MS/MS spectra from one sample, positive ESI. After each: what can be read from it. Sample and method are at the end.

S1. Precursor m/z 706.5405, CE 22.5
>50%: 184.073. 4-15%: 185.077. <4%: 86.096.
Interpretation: Ion C38H77NO8P+, likely [M+H]+ of C38H76NO8P; structure open. Class: Glycerophospholipids. Eluted at 479 s.
Fragment ions: 184.073: C5H15NO4P+

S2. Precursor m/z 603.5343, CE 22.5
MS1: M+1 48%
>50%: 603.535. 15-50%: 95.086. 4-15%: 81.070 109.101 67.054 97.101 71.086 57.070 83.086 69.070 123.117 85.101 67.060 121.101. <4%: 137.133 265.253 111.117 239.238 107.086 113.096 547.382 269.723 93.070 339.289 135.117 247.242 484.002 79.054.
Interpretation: Ion C39H71O4+, likely [M+H-H2O]+ of C39H72O5; structure open. Eluted at 482 s.
Fragment ions: 57.070: C4H9+; 67.054: C5H7+; 69.070: C5H9+; 71.086: C5H11+; 79.054: C6H7+; 81.070: C6H9+; 83.086: C6H11+; 85.101: C6H13+; 93.070: C7H9+; 95.086: C7H11+; 97.101: C7H13+; 107.086: C8H11+; 109.101: C8H13+; 111.117: C8H15+; 113.096: C7H13O+; 121.101: C9H13+; 123.117: C9H15+; 135.117: C10H15+; 137.133: C10H17+; 239.238: C16H31O+; 247.242: C18H31+; 265.253: C18H33O+; 339.289: C21H39O3+; 603.535: precursor

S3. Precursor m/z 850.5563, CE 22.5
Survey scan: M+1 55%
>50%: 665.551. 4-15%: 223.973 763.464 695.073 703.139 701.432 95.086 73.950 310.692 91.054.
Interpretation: [M+H]+ of PS 41:6, C47H80NO10P (rule-based lipid annotation). Only the total of carbons and double bonds is known. Eluted at 483 s.
Fragment ions: 91.054: C7H7+; 95.086: C7H11+

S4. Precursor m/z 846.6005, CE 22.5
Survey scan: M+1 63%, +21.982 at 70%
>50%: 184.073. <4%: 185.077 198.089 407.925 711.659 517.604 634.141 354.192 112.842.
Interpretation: The ion is C49H85NO8P+. Class: Glycerophospholipids. Eluted at 478 s.
Fragment ions: 184.073: C5H15NO4P+

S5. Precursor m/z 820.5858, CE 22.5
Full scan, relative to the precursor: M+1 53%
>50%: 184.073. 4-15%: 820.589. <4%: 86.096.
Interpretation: Ion C47H83NO8P+, likely [M+H]+ of C47H82NO8P; structure open. Class: Glycerophospholipids. Eluted at 482 s.
Fragment ions: 184.073: C5H15NO4P+; 820.589: precursor

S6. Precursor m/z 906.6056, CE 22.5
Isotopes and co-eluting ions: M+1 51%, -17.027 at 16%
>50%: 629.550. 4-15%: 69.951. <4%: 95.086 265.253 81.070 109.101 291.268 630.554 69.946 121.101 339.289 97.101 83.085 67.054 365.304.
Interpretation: Lipid: PI 38:3 (C47H85O13P, [M+NH4]+). Eluted at 480 s.
Fragment ions: 629.550: C41H73O4+

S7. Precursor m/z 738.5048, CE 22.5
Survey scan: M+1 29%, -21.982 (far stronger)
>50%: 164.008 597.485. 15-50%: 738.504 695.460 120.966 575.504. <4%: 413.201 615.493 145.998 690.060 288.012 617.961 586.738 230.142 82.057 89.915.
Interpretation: Ion C39H74NNaO8P+, likely [M+Na]+ of C39H74NO8P; structure open. Class: Glycerophospholipids. Eluted at 487 s.
Fragment ions: 164.008: C2H8NNaO4P+; 695.460: C37H69NaO8P+ loss of C2H5N; 738.504: precursor

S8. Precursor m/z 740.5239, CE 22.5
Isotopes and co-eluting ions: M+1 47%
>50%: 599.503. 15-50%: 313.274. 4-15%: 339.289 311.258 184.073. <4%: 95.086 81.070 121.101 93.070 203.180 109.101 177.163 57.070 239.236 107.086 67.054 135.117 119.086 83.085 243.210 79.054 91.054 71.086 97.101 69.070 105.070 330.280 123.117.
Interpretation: The ion is C41H75NO8P+. Class: Glycerophospholipids. Eluted at 482 s.
Fragment ions: 184.073: C5H15NO4P+; 311.258: C19H35O3+; 313.274: C19H37O3+; 339.289: C21H39O3+; 599.503: C39H67O4+

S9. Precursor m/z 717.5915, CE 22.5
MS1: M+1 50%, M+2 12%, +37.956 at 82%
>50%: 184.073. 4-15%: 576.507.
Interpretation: Ion C40H82N2O6P+, likely [M+H]+ of C40H81N2O6P; structure open. Class: Sphingolipids. Eluted at 480 s.
Fragment ions: 184.073: C5H15NO4P+

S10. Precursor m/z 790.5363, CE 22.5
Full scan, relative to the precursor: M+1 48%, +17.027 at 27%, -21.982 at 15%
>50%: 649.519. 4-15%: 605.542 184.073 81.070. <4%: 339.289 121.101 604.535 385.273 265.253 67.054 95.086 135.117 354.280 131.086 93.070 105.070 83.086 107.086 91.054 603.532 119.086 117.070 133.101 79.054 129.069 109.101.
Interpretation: The ion is C45H77NO8P+. Eluted at 485 s.
Fragment ions: 81.070: C6H9+; 184.073: C5H15NO4P+; 649.519: C43H69O4+

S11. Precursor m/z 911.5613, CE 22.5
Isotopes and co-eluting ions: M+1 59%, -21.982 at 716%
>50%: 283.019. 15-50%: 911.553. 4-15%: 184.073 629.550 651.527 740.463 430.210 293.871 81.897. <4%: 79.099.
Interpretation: Lipid PI 38:3 (C47H85O13P, [M+Na]+); chains and positions are not fixed. Eluted at 483 s.
Fragment ions: 184.073: C9H12O4+•; 283.019: C6H13NaO9P+; 911.553: precursor

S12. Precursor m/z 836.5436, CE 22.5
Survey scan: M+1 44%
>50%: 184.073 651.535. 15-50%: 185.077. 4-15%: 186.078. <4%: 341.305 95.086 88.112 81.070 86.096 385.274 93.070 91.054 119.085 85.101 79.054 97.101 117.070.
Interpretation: Level 3: PS 40:6 | C46H78NO10P | [M+H]+. Eluted at 479 s.

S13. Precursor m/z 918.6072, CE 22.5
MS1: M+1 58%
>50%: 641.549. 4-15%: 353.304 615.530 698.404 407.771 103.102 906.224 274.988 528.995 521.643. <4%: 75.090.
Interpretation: Lipid: PI 39:4 (C48H85O13P, [M+NH4]+). Only the total of carbons and double bonds is known. Eluted at 484 s.
Fragment ions: 353.304: C22H41O3+; 641.549: C42H73O4+

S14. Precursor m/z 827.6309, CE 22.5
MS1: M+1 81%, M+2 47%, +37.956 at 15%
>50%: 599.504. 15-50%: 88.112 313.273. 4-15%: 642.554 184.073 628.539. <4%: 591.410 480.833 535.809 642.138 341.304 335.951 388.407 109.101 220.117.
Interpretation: Unassigned. Eluted at 486 s.

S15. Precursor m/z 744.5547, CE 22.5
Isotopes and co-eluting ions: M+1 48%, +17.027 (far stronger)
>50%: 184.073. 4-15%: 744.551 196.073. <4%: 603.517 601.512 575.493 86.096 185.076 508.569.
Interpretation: The ion is C41H79NO8P+. Eluted at 479 s.
Fragment ions: 184.073: C5H15NO4P+; 196.073: C6H15NO4P+; 744.551: precursor

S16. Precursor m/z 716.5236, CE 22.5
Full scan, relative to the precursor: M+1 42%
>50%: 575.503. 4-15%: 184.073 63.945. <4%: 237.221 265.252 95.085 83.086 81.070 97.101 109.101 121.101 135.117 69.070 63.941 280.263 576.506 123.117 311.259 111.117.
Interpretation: The ion is C39H75NO8P+. Class: Glycerophospholipids. Eluted at 484 s.
Fragment ions: 184.073: C5H15NO4P+; 575.503: C37H67O4+

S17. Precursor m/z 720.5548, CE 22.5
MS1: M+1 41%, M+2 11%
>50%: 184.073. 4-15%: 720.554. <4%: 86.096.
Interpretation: The ion is C39H79NO8P+. Class: Glycerophospholipids. Eluted at 480 s.
Fragment ions: 184.073: C5H15NO4P+; 720.554: precursor

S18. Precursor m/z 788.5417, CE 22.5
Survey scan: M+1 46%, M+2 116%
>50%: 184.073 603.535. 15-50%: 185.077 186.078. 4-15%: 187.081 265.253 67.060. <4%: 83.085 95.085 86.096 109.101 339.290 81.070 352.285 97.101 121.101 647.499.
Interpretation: phosphatidylserine; PS 36:2; C42H78NO10P; [M+H]+. Only the total of carbons and double bonds is known. Eluted at 486 s.
Fragment ions: 265.253: C18H33O+; 603.535: C39H71O4+

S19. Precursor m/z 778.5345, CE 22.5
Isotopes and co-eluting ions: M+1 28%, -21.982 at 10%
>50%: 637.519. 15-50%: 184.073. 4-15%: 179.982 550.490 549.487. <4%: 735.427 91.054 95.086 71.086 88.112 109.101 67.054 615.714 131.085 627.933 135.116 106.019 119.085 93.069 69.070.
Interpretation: The ion is C44H77NO8P+. Class: Glycerophospholipids. Eluted at 485 s.
Fragment ions: 184.073: C5H15NO4P+; 549.487: C35H65O4+; 637.519: C42H69O4+

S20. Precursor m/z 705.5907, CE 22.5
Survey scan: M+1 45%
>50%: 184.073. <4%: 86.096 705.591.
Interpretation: The ion is C39H82N2O6P+. Eluted at 484 s.
Fragment ions: 184.073: C5H15NO4P+; 705.591: precursor

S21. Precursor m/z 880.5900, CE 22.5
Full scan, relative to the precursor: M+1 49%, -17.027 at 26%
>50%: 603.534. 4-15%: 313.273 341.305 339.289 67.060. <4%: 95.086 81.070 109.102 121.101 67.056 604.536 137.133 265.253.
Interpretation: PI 36:2, C45H83O13P, [M+NH4]+; phosphatidylinositol by its class-specific fragments. Only the total of carbons and double bonds is known. Eluted at 486 s.
Fragment ions: 313.273: C19H37O3+; 339.289: C21H39O3+; 341.305: C21H41O3+; 603.534: C39H71O4+

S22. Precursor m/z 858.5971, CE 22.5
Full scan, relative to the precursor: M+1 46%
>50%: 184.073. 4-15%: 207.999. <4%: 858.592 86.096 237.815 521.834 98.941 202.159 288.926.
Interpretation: [M+H]+ of PC 42:8, C50H84NO8P (rule-based lipid annotation). Only the total of carbons and double bonds is known. Eluted at 478 s.
Fragment ions: 184.073: C5H15NO4P+; 858.592: precursor

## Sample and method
Source: Homo sapiens
Instrument: Thermo Q Exactive Orbitrap
Sample metadata: method: Reversed phase; Acquity CSH C18 (100 x 2.1mm, 1.7um); strain: HepG2; material: HepG2 cells; treatment: untreated control; time: 24 h
Title: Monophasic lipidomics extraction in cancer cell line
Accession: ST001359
